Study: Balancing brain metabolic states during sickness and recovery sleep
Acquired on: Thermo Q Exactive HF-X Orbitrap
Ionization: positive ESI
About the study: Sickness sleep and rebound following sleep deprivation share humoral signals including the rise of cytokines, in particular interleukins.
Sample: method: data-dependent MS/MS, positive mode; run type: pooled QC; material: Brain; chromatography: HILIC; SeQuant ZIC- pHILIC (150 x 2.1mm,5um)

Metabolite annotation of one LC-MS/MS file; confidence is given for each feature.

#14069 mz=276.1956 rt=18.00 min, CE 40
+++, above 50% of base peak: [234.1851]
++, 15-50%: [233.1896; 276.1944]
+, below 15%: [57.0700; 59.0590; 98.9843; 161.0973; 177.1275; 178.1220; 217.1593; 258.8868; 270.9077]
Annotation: Ion formula C17H26NO2+; adduct and structure open.
Fragment ions: 57.0700 C4H9+ | 177.1275 C12H17O+ loss of C5H9NO | 178.1220 C11H16NO+ loss of C6H10O | 217.1593 C15H21O+ loss of C2H5NO | 233.1896 C16H25O+ loss of HNCO | 234.1851 C15H24NO+ loss of C2H2O | 276.1944 C17H26NO2+ (precursor)
Structure candidates for C17H25NO2 [M+H]+, most likely first: CC(C)(C)c1cc(C2CC(=O)N2)cc(C(C)(C)C)c1O (in silico), p=0.10 | 3-(3,5-ditert-butyl-2-hydroxyphenyl)prop-2-enamide, CC(C)(C)c1cc(C=CC(N)=O)c(O)c(C(C)(C)C)c1, p=0.03 | none of these, p=0.87

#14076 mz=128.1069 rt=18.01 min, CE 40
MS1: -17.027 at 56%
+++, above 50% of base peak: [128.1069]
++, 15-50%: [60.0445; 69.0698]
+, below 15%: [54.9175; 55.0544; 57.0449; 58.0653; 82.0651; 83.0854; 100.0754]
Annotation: Ion formula C7H14NO+; adduct and structure open.
Fragment ions: 55.0544 C4H7+ loss of C3H7NO | 58.0653 C3H8N+ loss of C4H6O | 60.0445 C2H6NO+ loss of C5H8 | 69.0698 C5H9+ loss of C2H5NO | 82.0651 C5H8N+ loss of C2H6O | 83.0854 C6H11+ loss of CH3NO | 100.0754 C5H10NO+ loss of C2H4 | 128.1069 C7H14NO+ (precursor)
Structure candidates for C7H13NO [M+H]+, most likely first: N-cyclopentylacetamide, CC(=O)NC1CCCC1, p=0.08 | 2,4,4-trimethyl-5,6-dihydro-1,3-oxazine, CC1=NC(C)(C)CCO1, p=0.04 | none of these, p=0.88

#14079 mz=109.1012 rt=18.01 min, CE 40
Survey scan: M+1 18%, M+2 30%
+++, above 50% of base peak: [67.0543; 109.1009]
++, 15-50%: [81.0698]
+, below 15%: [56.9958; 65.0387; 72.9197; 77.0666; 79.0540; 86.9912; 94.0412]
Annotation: Ion formula C8H13+; adduct and structure open.
Fragment ions: 65.0387 C5H5+ loss of C3H8 | 67.0543 C5H7+ loss of C3H6 | 79.0540 C6H7+ loss of C2H6 | 81.0698 C6H9+ loss of C2H4 | 109.1009 C8H13+ (precursor)

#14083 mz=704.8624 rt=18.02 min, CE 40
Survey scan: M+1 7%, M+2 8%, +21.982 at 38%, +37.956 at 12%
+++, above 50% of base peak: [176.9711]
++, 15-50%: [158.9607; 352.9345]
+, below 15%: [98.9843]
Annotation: Unassigned.

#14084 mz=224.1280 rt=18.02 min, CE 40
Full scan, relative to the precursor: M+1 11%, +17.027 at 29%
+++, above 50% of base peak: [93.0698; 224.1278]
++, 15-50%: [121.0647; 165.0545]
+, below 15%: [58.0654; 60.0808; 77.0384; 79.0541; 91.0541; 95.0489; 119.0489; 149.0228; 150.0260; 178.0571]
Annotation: Ion formula C12H18NO3+; adduct and structure open.
Fragment ions: 58.0654 C3H8N+ loss of C9H10O3 | 60.0808 C3H10N+ loss of C9H8O3 | 77.0384 C6H5+ loss of C6H13NO3 | 79.0541 C6H7+ loss of C6H11NO3 | 91.0541 C7H7+ loss of C5H11NO3 | 93.0698 C7H9+ loss of C5H9NO3 | 95.0489 C6H7O+ loss of C6H11NO2 | 119.0489 C8H7O+ loss of C4H11NO2 | 121.0647 C8H9O+ loss of C4H9NO2 | 165.0545 C9H9O3+ loss of C3H9N | 224.1278 C12H18NO3+ (precursor)
Structure candidates for C12H18NO3 [M]+, most likely first: tyrosine betaine, C[N+](C)(C)C(Cc1ccc(O)cc1)C(=O)O, p=0.10 | C[N+](C)(C)CC(OC(=O)O)c1ccccc1 (in silico), p=0.05 | none of these, p=0.85

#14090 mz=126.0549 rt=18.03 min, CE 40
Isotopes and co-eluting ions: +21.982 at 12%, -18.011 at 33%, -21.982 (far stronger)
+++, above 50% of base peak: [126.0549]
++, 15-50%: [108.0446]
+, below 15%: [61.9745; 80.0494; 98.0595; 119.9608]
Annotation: Ion C6H8NO2+, likely [M+H]+ of C6H7NO2; structure open.
Fragment ions: 80.0494 C5H6N+ loss of CH2O2 | 98.0595 C5H8NO+ loss of CO | 108.0446 C6H6NO+ loss of H2O | 126.0549 C6H8NO2+ (precursor)

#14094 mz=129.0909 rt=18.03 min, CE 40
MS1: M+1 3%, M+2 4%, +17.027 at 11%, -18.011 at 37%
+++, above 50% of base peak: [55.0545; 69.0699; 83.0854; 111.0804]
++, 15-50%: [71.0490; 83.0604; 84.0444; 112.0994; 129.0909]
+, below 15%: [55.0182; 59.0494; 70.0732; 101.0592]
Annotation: Ion C7H13O2+, likely [M+H]+ of C7H12O2; structure open. Likely class: Lactones.
Fragment ions: 55.0182 C3H3O+ loss of C4H10O | 55.0545 C4H7+ loss of C3H6O2 | 59.0494 C3H7O+ loss of C4H6O | 69.0699 C5H9+ loss of C2H4O2 | 71.0490 C4H7O+ loss of C3H6O | 83.0854 C6H11+ loss of CH2O2 | 101.0592 C5H9O2+ loss of C2H4 | 111.0804 C7H11O+ loss of H2O | 129.0909 C7H13O2+ (precursor)

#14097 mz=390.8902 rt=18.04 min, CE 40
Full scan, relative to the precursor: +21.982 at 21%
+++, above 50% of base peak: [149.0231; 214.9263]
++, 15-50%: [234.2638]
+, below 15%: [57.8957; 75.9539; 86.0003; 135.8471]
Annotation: Unknown.

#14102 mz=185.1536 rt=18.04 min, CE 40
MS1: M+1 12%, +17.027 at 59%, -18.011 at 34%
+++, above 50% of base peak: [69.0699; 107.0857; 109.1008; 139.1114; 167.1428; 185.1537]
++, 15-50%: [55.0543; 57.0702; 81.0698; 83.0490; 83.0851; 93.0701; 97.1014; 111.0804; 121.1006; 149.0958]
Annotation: Ion C11H21O2+, likely [M+H]+ of C11H20O2; structure open. Likely class: Lactones.
Fragment ions: 55.0543 C4H7+ loss of C7H14O2 | 57.0702 C4H9+ loss of C7H12O2 | 69.0699 C5H9+ loss of C6H12O2 | 81.0698 C6H9+ loss of C5H12O2 | 83.0490 C5H7O+ loss of C6H14O | 83.0851 C6H11+ loss of C5H10O2 | 93.0701 C7H9+ loss of C4H12O2 | 97.1014 C7H13+ loss of C4H8O2 | 107.0857 C8H11+ loss of C3H10O2 | 109.1008 C8H13+ loss of C3H8O2 | 111.0804 C7H11O+ loss of C4H10O | 121.1006 C9H13+ loss of C2H8O2 | 139.1114 C9H15O+ loss of C2H6O | 167.1428 C11H19O+ loss of H2O | 185.1537 C11H21O2+ (precursor)
Structure candidates for C11H20O2 [M+H]+, most likely first: CCCCCCC1(C)CCC(=O)O1, p=0.22 | delta-Undecalactone, CCCCCCC1CCCC(=O)O1, p=0.05 | 2-Nonenyl acetate, CCCCCCC=CCOC(C)=O, p=0.04 | Undecane-2,3-dione, CCCCCCCCC(=O)C(C)=O, p=0.03 | none of these, p=0.66

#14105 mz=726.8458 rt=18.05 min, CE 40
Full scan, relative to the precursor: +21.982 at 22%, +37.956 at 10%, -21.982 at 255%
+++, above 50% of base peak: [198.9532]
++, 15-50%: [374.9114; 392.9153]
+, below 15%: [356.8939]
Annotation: No annotation.

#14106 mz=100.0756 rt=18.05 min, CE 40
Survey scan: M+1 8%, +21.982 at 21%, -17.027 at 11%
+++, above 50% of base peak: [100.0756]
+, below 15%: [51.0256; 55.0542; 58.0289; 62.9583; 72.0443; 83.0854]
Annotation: Ion formula C5H10NO+; adduct and structure open.
Fragment ions: 55.0542 C4H7+ loss of CH3NO | 58.0289 C2H4NO+ loss of C3H6 | 72.0443 C3H6NO+ loss of C2H4 | 100.0756 C5H10NO+ (precursor)

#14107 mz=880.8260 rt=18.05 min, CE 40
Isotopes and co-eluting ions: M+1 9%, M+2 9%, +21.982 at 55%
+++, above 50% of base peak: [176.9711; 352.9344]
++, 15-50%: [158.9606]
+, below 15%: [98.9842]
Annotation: Not annotated.

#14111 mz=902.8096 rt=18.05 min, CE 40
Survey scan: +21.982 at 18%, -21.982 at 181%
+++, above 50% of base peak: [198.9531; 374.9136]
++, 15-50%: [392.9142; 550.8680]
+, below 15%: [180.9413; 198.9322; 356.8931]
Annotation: Unassigned.

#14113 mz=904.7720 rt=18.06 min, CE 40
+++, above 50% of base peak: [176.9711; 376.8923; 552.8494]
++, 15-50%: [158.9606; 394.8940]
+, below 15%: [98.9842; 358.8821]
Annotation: No confident match or formula.

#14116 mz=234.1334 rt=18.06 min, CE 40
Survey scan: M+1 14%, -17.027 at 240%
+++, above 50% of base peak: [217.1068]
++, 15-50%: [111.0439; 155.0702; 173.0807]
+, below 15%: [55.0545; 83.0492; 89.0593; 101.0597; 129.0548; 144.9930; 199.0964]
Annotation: Ion formula C10H20NO5+; adduct and structure open.
Fragment ions: 55.0545 C4H7+ loss of C6H13NO5 | 83.0492 C5H7O+ loss of C5H13NO4 | 89.0593 C4H9O2+ loss of C6H11NO3 | 101.0597 C5H9O2+ loss of C5H11NO3 | 111.0439 C6H7O2+ loss of C4H13NO3 | 129.0548 C6H9O3+ loss of C4H11NO2 | 155.0702 C8H11O3+ loss of C2H9NO2 | 173.0807 C8H13O4+ loss of C2H7NO | 199.0964 C10H15O4+ loss of H2O + NH3 | 217.1068 C10H17O5+ loss of NH3

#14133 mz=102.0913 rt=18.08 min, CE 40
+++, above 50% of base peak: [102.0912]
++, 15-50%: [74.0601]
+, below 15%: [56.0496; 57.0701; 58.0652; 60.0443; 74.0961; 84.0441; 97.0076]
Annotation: Ion formula C5H12NO+; adduct and structure open. Likely class: Carboxylic acids and derivatives.
Fragment ions: 56.0496 C3H6N+ loss of C2H6O | 57.0701 C4H9+ loss of CH3NO | 58.0652 C3H8N+ loss of C2H4O | 60.0443 C2H6NO+ loss of C3H6 | 74.0601 C3H8NO+ loss of C2H4 | 74.0961 C4H12N+ loss of CO | 102.0912 C5H12NO+ (precursor)

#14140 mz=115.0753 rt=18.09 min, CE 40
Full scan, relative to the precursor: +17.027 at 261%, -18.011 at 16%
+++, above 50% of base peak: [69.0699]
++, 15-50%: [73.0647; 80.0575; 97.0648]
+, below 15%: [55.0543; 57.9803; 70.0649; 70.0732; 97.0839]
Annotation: Ion C6H11O2+, likely [M+H]+ of C6H10O2; structure open. Likely class: Lactones.
Fragment ions: 55.0543 C4H7+ loss of C2H4O2 | 69.0699 C5H9+ loss of CH2O2 | 73.0647 C4H9O+ loss of C2H2O | 97.0648 C6H9O+ loss of H2O
Structure candidates for C6H10O2 [M+H]+, most likely first: Caprolactone, O=C1CCCCCO1, p=0.26 | Hexane-2,5-dione, CC(=O)CCC(C)=O, p=0.04 | Gamma-Caprolactone, CCC1CCC(=O)O1, p=0.04 | 3,4-hexanedione, CCC(=O)C(=O)CC, p=0.04 | none of these, p=0.62

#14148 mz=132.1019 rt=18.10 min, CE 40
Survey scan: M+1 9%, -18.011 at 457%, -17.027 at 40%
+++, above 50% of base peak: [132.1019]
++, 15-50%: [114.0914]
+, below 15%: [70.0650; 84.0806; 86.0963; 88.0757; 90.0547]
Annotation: Tentative: 4-(2-Hydroxyethyl)morpholine (C6H13NO2, [M+H]+), OCCN1CCOCC1, or a close isomer.
Fragment ions: 70.0650 C4H8N+ loss of C2H6O2 | 84.0806 C5H10N+ loss of CH4O2 | 86.0963 C5H12N+ loss of CH2O2 | 88.0757 C4H10NO+ loss of C2H4O | 114.0914 C6H12NO+ loss of H2O | 132.1019 C6H14NO2+ (precursor)
